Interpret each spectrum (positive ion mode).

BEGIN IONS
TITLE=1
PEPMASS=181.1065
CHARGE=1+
57.0338 100 C3H5O+
59.0494 57 C3H7O+
71.0492 49 C4H7O+
75.0441 77 C3H7O2+
83.0494 6 C5H7O+ (loss of C2H10O4)
87.0441 16 C4H7O2+ (loss of C3H10O3)
89.0596 61 C4H9O2+ (loss of C3H8O3)
93.0546 8 C3H9O3+ (loss of C4H8O2)
101.0600 5 C5H9O2+ (loss of C2H8O3)
105.0337 7
107.0701 9 C4H11O3+ (loss of C3H6O2)
112.0279 12
119.0709 5 C5H11O3+ (loss of C2H6O2)
121.0332 2
121.1011 2
131.0701 14 C6H11O3+ (loss of CH6O2)
139.9239 15
140.0412 37
145.0072 13
149.0466 15
151.0183 2
151.9773 5
157.9351 6
160.0653 2
162.9893 5
163.0178 39
163.0968 4 C7H15O4+ (loss of H2O)
181.1086 3 precursor
END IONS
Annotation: C7H17O5+; most likely C7H16O5 as [M+H]+. No structure assigned. Class: Glycerolipids. (p = 0.98). Observed at 75 s.
Candidates for C7H16O5 [M+H]+, with the chance of each: 3-(2-hydroxy-3-methoxypropoxy)propane-1,2-diol, COCC(O)COCC(O)CO: 0.16 | 3-[(2S)-3-hydroxy-2-methoxypropoxy]propane-1,2-diol, COC(CO)COCC(O)CO: 0.12 | COCC(CO)OC(CO)CO (in silico): 0.05 | 2-(2-hydroxy-3-methoxypropoxy)propane-1,3-diol, COCC(O)COC(CO)CO: 0.04 | something else: 0.63

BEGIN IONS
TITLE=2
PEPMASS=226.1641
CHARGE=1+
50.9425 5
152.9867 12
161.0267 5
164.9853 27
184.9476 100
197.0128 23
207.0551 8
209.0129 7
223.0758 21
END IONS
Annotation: Not annotated. Observed at 74 s.

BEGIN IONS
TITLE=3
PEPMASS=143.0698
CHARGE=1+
55.0182 20 C3H3O+ (loss of C4H8O2)
55.0545 68 C4H7+ (loss of C3H4O3)
57.0339 20 C3H5O+ (loss of C4H6O2)
69.0336 23 C4H5O+ (loss of C3H6O2)
69.0699 41 C5H9+ (loss of C2H2O3)
71.0492 39 C4H7O+ (loss of C3H4O2)
79.0543 38 C6H7+ (loss of CH2O2 + H2O)
81.0699 24 C6H9+ (loss of CH2O3)
83.0493 39 C5H7O+ (loss of C2H4O2)
83.0855 32
84.9597 26
87.0917 17
97.0283 24 C5H5O2+ (loss of C2H6O)
97.0647 100 C6H9O+ (loss of CH2O2)
97.1010 42
98.0600 26
99.0439 20 C5H7O2+ (loss of C2H4O)
102.0218 20
105.0381 21
111.0089 24
112.0280 24
116.9660 18
118.9673 19
120.0236 77
125.0234 53
125.0596 53 C7H9O2+ (loss of H2O)
125.0959 24
143.0702 54 precursor
END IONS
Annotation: Composition C7H11O3+; not identified further. (p = 0.98). Observed at 54 s.

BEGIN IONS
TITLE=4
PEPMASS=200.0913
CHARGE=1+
74.0964 5
88.9681 3
106.9915 3
110.0598 3
112.9908 3
122.0599 28 C7H8NO+ (loss of C2H6O3)
125.0025 5
128.0706 7 C6H10NO2+ (loss of C3H4O2)
128.9508 16
130.0501 4 C5H8NO3+ (loss of C4H6O)
131.0015 5
135.9453 5
136.0757 30 C8H10NO+ (loss of CH2O2 + H2O)
138.0913 2
139.0753 5 C8H11O2+ (loss of CH3NO2)
140.0705 83 C7H10NO2+ (loss of C2H4O2)
146.9615 8
149.0121 3
152.0704 3 C8H10NO2+ (loss of CH4O2)
153.9560 3
154.0862 40 C8H12NO2+ (loss of CH2O2)
158.0027 3
158.9615 7
164.0705 13 C9H10NO2+ (loss of 2 H2O)
176.9729 4
182.0460 7
182.0811 75 C9H12NO3+ (loss of H2O)
200.0915 100 precursor
END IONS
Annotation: Composition C9H14NO4+; not identified further. (p = 0.96). Observed at 137 s.

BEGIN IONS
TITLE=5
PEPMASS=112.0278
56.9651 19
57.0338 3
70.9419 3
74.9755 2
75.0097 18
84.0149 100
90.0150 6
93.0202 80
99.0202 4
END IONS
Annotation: Not annotated. Observed at 123 s.

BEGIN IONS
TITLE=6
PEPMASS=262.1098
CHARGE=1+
84.0807 1
85.0106 1
86.0964 5 C5H12N+
99.0262 1
101.0597 8 C5H9O2+
112.0756 16 C6H10NO+
118.0864 1
127.0212 50 C6H7OS+
129.0366 2
130.0862 2
144.0480 2 C6H10NOS+
145.0313 2
148.0599 2
149.0120 2
156.1018 6 C8H14NO2+
160.1335 1
172.0967 2 C8H14NO3+ (loss of C3H6OS)
192.1024 5 C11H14NO2+ (loss of H6O2S)
198.1125 5 C10H16NO3+ (loss of CH4OS)
203.0891 5
204.0690 2 C8H14NO3S+ (loss of C3H6O)
210.1134 1
216.0863 2
216.1054 2 C10H18NO2S+ (loss of CH2O2)
216.1245 1
226.0900 6 C11H16NO2S+ (loss of 2 H2O)
244.0997 45 C11H18NO3S+ (loss of H2O)
262.1107 100 precursor
END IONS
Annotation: Composition C11H20NO4S+; not identified further. (p = 0.94). Observed at 108 s.

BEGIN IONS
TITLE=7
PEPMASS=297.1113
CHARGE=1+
135.0232 12
137.0388 5
149.0388 31
153.0337 4
167.0495 13 C12H7O+
173.0383 5
209.0599 4
223.0754 100 C15H11O2+ (loss of C3H6O2)
297.1120 34 precursor
END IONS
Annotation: Level 4: C18H17O4+. Observed at 102 s.

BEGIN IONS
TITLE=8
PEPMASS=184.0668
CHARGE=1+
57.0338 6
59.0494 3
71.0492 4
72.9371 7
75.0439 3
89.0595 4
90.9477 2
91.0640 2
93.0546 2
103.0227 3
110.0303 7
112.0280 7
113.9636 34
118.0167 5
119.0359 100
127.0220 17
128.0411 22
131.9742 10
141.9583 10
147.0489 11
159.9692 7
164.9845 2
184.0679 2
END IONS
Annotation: Unknown. Observed at 104 s.

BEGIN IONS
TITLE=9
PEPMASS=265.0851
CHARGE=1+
57.0701 2
95.0854 1
109.1009 1
119.0863 1
123.0221 1
131.0018 1
135.0230 9
149.0120 2
149.1330 1
153.0337 2
163.0269 1
164.9842 1
173.0385 6
182.9502 1
184.1182 1
190.9905 1
191.0493 20
205.0638 1
209.0598 50 C14H9O2+ (loss of C3H4O)
217.0644 2 C16H9O+ (loss of CH4O2)
219.0534 11
229.0641 6 C17H9O+ (loss of 2 H2O)
235.0756 22 C16H11O2+ (loss of CH2O)
237.0643 12
247.0752 19 C17H11O2+ (loss of H2O)
265.0857 100 precursor
END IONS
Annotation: Formula only (level 4): ion C17H13O3+; adduct uncertain. Observed at 60 s.

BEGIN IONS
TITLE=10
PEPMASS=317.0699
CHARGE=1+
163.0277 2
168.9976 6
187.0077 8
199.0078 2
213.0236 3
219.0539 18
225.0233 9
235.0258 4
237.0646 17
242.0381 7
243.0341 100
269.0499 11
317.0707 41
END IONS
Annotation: Unknown. Observed at 109 s.

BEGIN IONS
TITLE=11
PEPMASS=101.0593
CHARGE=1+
55.0182 7 C3H3O+ (loss of C2H6O)
55.0546 100 C4H7+ (loss of CH2O2)
56.0498 28
56.9651 2
57.0338 97 C3H5O+ (loss of C2H4O)
57.0703 2
58.0372 2
58.0653 7
59.0494 41 C3H7O+ (loss of C2H2O)
59.0607 8
60.0447 13
72.0445 8
72.0808 6
73.0283 7 C3H5O2+ (loss of C2H4)
73.0762 10
75.0442 3
82.0287 3
82.0650 9
83.0491 30 C5H7O+ (loss of H2O)
83.0853 12
85.0284 3
101.0599 44 precursor
END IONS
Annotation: C5H9O2+; most likely C5H8O2 as [M+H]+. No structure assigned. (p = 0.92). Observed at 84 s.
Candidates for C5H8O2 [M+H]+, with the chance of each: 5-valerolactone, O=C1CCCCO1: 0.46 | 4-pentenoic acid, C=CCCC(=O)O: 0.05 | Gamma-Valerolactone, CC1CCC(=O)O1: 0.05 | Glutaraldehyde, O=CCCCC=O: 0.03 | something else: 0.41

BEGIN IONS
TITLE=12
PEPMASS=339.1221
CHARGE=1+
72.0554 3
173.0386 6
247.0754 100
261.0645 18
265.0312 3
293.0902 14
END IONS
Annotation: No annotation. Observed at 133 s.

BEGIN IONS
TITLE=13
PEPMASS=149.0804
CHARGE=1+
55.0545 3 C4H7+ (loss of C2H6O4)
56.9651 2
57.0338 100 C3H5O+ (loss of C3H8O3)
59.0494 13 C3H7O+ (loss of C3H6O3)
73.0284 3 C3H5O2+ (loss of C3H8O2)
75.0440 67 C3H7O2+ (loss of C3H6O2)
83.0490 7 C5H7O+ (loss of CH6O3)
87.0440 36 C4H7O2+ (loss of C2H6O2)
89.0597 2 C4H9O2+ (loss of C2H4O2)
101.0597 7 C5H9O2+ (loss of CH4O2)
112.0280 11
112.9909 4
119.0703 2 C5H11O3+ (loss of CH2O)
121.0331 3
131.0019 4
131.0701 26 C6H11O3+ (loss of H2O)
149.0809 22 precursor
END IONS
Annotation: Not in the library, but it fragments like Ethylene glycol diglycidyl ether (C(COCC1CO1)OCC1CO1) offset by -26.0157 = -C2H2. Formula C6H12O4, [M+H]+. Suggests C2H2 fewer. The link is tentative. Observed at 63 s.

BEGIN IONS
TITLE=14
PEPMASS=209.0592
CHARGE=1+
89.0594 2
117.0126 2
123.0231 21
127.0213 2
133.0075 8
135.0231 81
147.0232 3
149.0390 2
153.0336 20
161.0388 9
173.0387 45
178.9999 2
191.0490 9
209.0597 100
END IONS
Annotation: The ion is best explained as C14H9O2+. Observed at 101 s.

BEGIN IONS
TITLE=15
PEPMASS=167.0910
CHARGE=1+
57.0338 90 C3H5O+
59.0495 5 C3H7O+
75.0440 100 C3H7O2+ (loss of C3H8O3)
79.0542 2
84.9597 6
87.0441 14 C4H7O2+ (loss of C2H8O3)
93.0546 27 C3H9O3+ (loss of C3H6O2)
93.0697 5
101.0595 8 C5H9O2+ (loss of CH6O3)
105.9630 22
107.0857 8
112.0282 9
112.9907 6
119.0700 7 C5H11O3+ (loss of CH4O2)
121.1010 6
131.0015 12
131.0359 6
131.0701 13 C6H11O3+ (loss of 2 H2O)
131.9301 2
144.9786 6
147.0490 7
149.0121 27
149.0808 32 C6H13O4+ (loss of H2O)
149.0959 5
149.9400 3
150.0551 7
150.0843 2
167.0917 7 precursor
END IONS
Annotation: C6H15O5+; most likely C6H14O5 as [M+H]+. No structure assigned. (p = 1.00). Observed at 78 s.
Candidates for C6H14O5 [M+H]+, with the chance of each: Diglycerol, OCC(O)COCC(O)CO: 0.48 | something else: 0.52

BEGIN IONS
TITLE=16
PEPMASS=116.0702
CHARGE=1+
56.0498 20 C3H6N+ (loss of C2H4O2)
56.9651 14
57.0338 22 C3H5O+ (loss of C2H5NO)
58.0654 60 C3H8N+ (loss of C2H2O2)
59.0687 4
60.0446 31 C2H6NO+ (loss of C3H4O)
68.0495 3 C4H6N+ (loss of CH4O2)
70.0652 7 C4H8N+ (loss of CH2O2)
72.0443 5 C3H6NO+ (loss of C2H4O)
74.0600 37 C3H8NO+ (loss of C2H2O)
75.0440 7 C3H7O2+ (loss of C2H3N)
84.0151 3
87.0917 35
88.0951 5
93.0202 4
98.0601 4 C5H8NO+ (loss of H2O)
98.9842 2
113.9636 2
116.0706 100 precursor
END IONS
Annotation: C5H10NO2+; most likely C5H9NO2 as [M+H]+. No structure assigned. (p = 0.96). Observed at 87 s.

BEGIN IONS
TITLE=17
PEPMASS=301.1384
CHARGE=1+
70.0649 1
71.0491 1
74.0044 1
84.0807 1
116.0707 1
128.0704 1
131.0704 1
135.1366 1
169.0353 2
182.1048 5 C9H14N2O2+•
185.0921 2 C8H13N2O3+
197.0919 8 C9H13N2O3+
210.1001 1
211.1074 28 C10H15N2O3+ (loss of C3H6O3)
219.1134 2 C12H15N2O2+ (loss of CH6O4)
227.1023 1
235.1071 4 C12H15N2O3+ (loss of CH6O3)
247.1071 5 C13H15N2O3+ (loss of 3 H2O)
254.1255 9 C12H18N2O4+•
255.1359 1
265.1176 2 C13H17N2O4+ (loss of 2 H2O)
272.1361 43 C12H20N2O5+•
283.1295 14 C13H19N2O5+ (loss of H2O)
301.1389 100 precursor
END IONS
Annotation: C13H21N2O6+; most likely C13H20N2O6 as [M+H]+. No structure assigned. (p = 0.77). Observed at 131 s.

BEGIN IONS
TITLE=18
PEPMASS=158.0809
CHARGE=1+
56.9651 7
57.0339 1
58.0654 6 C3H8N+
70.0651 2
84.0444 8 C4H6NO+ (loss of C3H6O2)
95.0855 1
97.0076 6
97.0648 2
97.9914 3
98.0600 52 C5H8NO+ (loss of C2H4O2)
102.0912 1
106.9919 9
112.0756 45 C6H10NO+ (loss of CH2O2)
115.9640 3
117.9596 2
120.0236 1
123.0234 2
123.1168 1
125.0025 20
126.0436 10
128.9509 2
130.0500 2
130.0863 3 C6H12NO2+ (loss of CO)
135.0231 14
135.0488 2
135.9703 1
140.0705 50 C7H10NO2+ (loss of H2O)
158.0812 100 precursor
END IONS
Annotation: C7H12NO3+; most likely C7H11NO3 as [M+H]+. No structure assigned. (p = 0.92). Observed at 140 s.

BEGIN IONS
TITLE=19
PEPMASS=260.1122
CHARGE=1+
70.0653 2
85.0647 29 C5H9O+
96.0445 3
130.0498 65 C5H8NO3+
131.0013 10
143.1178 2
149.0120 31
166.9785 10
167.0223 6
168.1018 8 C9H14NO2+ (loss of C2H4O4)
172.9526 3
177.0067 5
184.9890 15
186.9863 3
202.9993 3
214.1071 100 C10H16NO4+ (loss of CH2O2)
223.0488 14
END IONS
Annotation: C11H18NO6+; most likely C11H17NO6 as [M+H]+. No structure assigned. (p = 0.95). Observed at 141 s.

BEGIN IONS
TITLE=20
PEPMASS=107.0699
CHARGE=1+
56.9650 5
57.0338 25 C3H5O+ (loss of CH6O2)
59.0494 100 C3H7O+ (loss of CH4O2)
60.0446 4
71.0492 32 C4H7O+ (loss of 2 H2O)
75.0097 3
75.0440 2
79.0542 4
84.0149 10
88.0757 3
89.0597 6 C4H9O2+ (loss of H2O)
91.0542 2
93.0202 4
END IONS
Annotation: C4H11O3+; most likely C4H10O3 as [M+H]+. No structure assigned. (p = 1.00). Observed at 63 s.
Candidates for C4H10O3 [M+H]+, with the chance of each: 1-Deoxy-threitol, CC(O)C(O)CO: 0.44 | 1,2,4-Butanetriol, OCCC(O)CO: 0.07 | 2-(hydroxymethyl)propane-1,3-diol, OCC(CO)CO: 0.03 | something else: 0.46

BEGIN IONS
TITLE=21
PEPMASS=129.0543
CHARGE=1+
55.0182 12 C3H3O+ (loss of C3H6O2)
55.0545 3
57.0338 100 C3H5O+ (loss of C3H4O2)
59.0494 2
69.0335 2
73.0284 38 C3H5O2+ (loss of C3H4O)
82.0650 4
83.0491 4
83.0854 3
84.0149 8
84.0444 5
86.0114 4
86.0600 3
87.0442 3
93.0202 5
95.0165 5
97.0076 3
100.0757 3
111.0441 2
112.0996 5
129.0546 69 precursor
END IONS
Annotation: Composition C6H9O3+; not identified further. (p = 0.99). Observed at 136 s.

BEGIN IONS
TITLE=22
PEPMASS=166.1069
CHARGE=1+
57.0338 57 C3H5O+
72.9374 3
73.0284 2
75.0441 69 C3H7O2+ (loss of C3H9NO2)
83.0490 2
83.0604 2
84.9596 7
87.0441 13 C4H7O2+ (loss of C2H9NO2)
93.0547 12 C3H9O3+ (loss of C3H7NO)
101.0598 8 C5H9O2+ (loss of CH7NO2)
107.0855 2
112.9909 2
116.9637 6
119.0703 13 C5H11O3+ (loss of CH5NO)
120.0808 10
121.0649 6
125.9534 5
131.0012 14
131.0702 33 C6H11O3+ (loss of H2O + NH3)
146.9743 10
147.9761 6
149.0124 19
149.0808 100 C6H13O4+ (loss of NH3)
END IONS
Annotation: Composition C6H16NO4+; not identified further. (p = 0.99). Observed at 79 s.

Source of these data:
Species: Ceratotherium simum
MS platform: Q Exactive
Sample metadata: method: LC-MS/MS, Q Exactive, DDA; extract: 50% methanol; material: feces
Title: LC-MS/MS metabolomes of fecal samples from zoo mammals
